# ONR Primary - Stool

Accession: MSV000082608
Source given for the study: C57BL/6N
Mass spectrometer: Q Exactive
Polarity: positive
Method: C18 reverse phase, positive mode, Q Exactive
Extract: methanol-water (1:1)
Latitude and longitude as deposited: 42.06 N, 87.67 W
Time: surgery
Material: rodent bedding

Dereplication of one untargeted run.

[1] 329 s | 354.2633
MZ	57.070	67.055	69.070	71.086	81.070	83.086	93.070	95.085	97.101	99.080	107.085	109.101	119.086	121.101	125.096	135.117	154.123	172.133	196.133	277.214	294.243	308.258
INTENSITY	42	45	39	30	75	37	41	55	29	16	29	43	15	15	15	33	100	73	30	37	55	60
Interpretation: The ion is C20H36NO4+.

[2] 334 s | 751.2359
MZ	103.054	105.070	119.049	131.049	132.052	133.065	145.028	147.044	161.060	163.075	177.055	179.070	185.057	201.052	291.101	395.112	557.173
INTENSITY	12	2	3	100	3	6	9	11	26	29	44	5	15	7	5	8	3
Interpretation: Likely formula C40H40O13 ([M+Na]+, ion C40H40NaO13+).
Candidates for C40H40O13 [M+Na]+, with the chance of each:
  0.19 COc1cc(C=CC(=O)OCC=Cc2ccc(OC(COC(=O)C=Cc3ccc(O)c(OC)c3)C(O)c3ccc(O)c(OC)c3)c(OC)c2)ccc1O (in silico)
  0.81 other

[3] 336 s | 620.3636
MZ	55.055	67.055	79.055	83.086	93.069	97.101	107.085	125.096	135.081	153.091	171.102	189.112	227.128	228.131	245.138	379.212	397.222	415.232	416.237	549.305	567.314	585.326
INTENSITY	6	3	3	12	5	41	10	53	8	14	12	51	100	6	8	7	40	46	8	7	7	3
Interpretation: Best ion formula, uncertain: C30H54NO12+.

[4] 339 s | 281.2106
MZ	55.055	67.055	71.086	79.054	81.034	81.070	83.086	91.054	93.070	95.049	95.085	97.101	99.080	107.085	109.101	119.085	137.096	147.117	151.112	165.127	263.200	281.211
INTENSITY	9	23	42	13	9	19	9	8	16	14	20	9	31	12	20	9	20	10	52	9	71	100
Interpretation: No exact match. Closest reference: FA 18:2;O ([M+H-H2O]+ 279.2319), shifted by +1.9793 (+O -CH2). That gives C17H29O3+. The link is tentative.

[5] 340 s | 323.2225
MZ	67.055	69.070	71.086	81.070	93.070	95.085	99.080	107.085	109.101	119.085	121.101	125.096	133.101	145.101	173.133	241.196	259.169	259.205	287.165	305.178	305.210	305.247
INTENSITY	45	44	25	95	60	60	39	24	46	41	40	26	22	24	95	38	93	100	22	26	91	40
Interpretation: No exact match. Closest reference: FA 18:2;O3 ([M+H-2H2O]+ 293.2111), shifted by +30.0106 (+CH2O). Ion formula C19H31O4+. Treat the relationship as a lead only.

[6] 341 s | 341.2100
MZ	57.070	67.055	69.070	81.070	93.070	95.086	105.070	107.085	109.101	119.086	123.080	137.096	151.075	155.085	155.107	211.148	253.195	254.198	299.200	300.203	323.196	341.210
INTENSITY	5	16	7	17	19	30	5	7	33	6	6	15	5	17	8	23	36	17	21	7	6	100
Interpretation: Best ion formula, uncertain: C22H29O3+.

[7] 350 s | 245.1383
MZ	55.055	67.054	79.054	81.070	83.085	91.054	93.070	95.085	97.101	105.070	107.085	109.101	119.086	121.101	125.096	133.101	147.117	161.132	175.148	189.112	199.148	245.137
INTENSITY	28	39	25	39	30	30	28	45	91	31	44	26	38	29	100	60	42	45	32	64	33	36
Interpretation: The ion is C12H21O5+. Another ion of the same compound would help confirm this.

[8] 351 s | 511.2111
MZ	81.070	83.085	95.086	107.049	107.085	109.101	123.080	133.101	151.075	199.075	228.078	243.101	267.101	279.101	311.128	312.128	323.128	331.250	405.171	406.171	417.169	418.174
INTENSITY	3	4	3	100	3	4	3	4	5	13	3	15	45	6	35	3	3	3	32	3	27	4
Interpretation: Likely formula C32H30O6 ([M+H]+, ion C32H31O6+).
Candidates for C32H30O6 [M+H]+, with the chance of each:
  0.23 COc1cc(OC)c2c(c1)C1C(c3ccc(O)cc3)c3c(OC)cc(OC)cc3C1C2c1ccc(O)cc1
  0.11 COc1cc(OC)c2c(c1)C1c3c(OC)cc(OC)cc3C(C2c2ccc(O)cc2)C1c1ccc(O)cc1
  0.66 other

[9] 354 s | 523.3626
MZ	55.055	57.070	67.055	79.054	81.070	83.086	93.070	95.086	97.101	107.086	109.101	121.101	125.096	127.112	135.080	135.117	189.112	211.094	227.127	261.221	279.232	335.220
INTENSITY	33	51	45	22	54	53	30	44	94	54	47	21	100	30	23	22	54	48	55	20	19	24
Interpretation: The ion is C30H51O7+.

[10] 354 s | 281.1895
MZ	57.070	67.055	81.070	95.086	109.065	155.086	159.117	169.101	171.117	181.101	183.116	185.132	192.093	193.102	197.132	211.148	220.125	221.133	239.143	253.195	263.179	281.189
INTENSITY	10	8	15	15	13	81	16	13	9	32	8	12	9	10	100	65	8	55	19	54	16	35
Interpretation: The ion is C20H25O+. Class: Prenol lipids.

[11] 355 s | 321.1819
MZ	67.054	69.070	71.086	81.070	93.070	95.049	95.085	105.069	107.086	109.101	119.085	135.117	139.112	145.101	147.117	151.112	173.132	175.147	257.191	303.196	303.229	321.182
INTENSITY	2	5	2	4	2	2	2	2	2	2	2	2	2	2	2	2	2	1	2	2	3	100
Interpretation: The ion is C20H26NaO2+. Another ion of the same compound would help confirm this.

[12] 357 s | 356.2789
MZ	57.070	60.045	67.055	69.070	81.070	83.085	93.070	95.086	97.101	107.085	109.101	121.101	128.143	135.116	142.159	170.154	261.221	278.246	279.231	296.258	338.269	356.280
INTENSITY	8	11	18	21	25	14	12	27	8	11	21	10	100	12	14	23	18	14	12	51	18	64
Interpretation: The ion is C20H38NO4+.

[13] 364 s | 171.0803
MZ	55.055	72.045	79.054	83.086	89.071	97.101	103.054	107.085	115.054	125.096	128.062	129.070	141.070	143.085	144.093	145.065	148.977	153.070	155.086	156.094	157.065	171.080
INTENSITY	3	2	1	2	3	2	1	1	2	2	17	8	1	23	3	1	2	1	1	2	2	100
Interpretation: The ion is C12H11O+.

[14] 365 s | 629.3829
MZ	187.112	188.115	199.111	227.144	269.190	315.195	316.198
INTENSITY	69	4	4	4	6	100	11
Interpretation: The ion is C40H53O6+.

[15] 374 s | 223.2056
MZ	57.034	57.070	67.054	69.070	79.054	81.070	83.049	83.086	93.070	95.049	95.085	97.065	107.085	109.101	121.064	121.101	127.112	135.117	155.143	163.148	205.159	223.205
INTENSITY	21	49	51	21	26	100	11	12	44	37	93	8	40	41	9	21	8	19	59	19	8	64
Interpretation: Likely formula C15H26O ([M+H]+, ion C15H27O+).
Candidates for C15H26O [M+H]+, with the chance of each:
  0.11 nerolidol, C=CC(C)(O)CCC=C(C)CCC=C(C)C
  0.09 Bisabolol, CC(C)=CCCC(C)(O)C1CC=C(C)CC1
  0.80 other

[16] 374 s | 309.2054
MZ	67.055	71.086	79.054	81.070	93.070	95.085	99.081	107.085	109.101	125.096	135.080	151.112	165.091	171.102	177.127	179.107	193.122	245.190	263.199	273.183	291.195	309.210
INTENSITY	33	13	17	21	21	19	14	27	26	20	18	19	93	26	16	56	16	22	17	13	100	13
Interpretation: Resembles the [M+H-2H2O]+ spectrum of FA 18:2;O3 (m/z 293.2111); the precursor differs by +O. Ion formula C18H29O4+. Probably an extra oxygen (hydroxylated or oxidized form); the site is not known. The link is tentative.

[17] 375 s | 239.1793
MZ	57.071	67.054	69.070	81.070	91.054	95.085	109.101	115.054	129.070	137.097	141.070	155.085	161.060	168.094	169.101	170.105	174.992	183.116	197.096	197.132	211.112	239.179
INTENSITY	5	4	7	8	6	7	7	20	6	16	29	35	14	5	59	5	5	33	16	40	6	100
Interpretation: The ion is C18H23+. Another ion of the same compound would help confirm this.

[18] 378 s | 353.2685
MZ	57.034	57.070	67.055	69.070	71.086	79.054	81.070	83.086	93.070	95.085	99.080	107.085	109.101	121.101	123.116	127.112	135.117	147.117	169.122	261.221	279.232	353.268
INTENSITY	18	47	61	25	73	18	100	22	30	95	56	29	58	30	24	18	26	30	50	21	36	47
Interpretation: The ion is C21H37O4+.

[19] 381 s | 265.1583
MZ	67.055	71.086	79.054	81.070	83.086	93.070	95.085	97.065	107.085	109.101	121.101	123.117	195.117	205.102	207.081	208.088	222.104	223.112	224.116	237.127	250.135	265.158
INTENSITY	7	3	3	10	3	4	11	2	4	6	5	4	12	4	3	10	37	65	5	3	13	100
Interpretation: The ion is C19H21O+.

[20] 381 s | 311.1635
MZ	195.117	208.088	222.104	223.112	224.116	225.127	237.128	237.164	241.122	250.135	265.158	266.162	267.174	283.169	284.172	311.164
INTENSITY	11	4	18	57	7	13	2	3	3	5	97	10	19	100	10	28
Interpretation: The ion is C20H23O3+.

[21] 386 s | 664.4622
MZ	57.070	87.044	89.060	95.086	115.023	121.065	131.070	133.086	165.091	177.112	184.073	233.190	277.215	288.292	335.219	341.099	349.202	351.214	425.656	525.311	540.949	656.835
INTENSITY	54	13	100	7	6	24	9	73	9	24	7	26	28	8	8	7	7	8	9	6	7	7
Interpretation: Likely formula C34H62O11 ([M+NH4]+, ion C34H66NO11+).
Candidates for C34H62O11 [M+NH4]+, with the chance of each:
  0.48 Oxtoxynol-10, CC(C)(C)CC(C)(C)c1ccc(OCCOCCOCCOCCOCCOCCOCCOCCOCCOCCO)cc1
  0.10 CCCCCCCCc1ccc(OCCOCCOCCOCCOCCOCCOCCOCCOCCOCCO)cc1
  0.42 other

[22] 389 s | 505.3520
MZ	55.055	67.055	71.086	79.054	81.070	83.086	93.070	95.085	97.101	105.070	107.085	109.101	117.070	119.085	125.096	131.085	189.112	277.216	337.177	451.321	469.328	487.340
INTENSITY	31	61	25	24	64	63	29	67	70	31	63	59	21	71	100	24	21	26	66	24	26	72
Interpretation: The ion is C30H49O6+.

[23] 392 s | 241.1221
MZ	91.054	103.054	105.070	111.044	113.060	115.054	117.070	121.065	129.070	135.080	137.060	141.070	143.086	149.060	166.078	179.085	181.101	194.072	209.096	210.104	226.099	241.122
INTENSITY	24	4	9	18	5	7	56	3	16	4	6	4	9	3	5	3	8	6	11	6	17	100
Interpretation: The ion is C16H17O2+.

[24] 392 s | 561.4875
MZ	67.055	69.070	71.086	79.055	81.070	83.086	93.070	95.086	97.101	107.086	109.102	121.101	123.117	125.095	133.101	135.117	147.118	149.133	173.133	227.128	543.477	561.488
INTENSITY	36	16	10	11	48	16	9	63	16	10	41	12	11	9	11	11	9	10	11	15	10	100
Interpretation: The ion is C36H65O4+.

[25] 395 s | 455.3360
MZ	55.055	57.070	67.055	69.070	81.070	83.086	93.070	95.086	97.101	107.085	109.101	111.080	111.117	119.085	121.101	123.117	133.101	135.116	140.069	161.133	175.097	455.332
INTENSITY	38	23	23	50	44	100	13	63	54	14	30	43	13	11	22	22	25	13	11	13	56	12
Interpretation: Formula only (level 4): C26H46O6, [M+H]+.
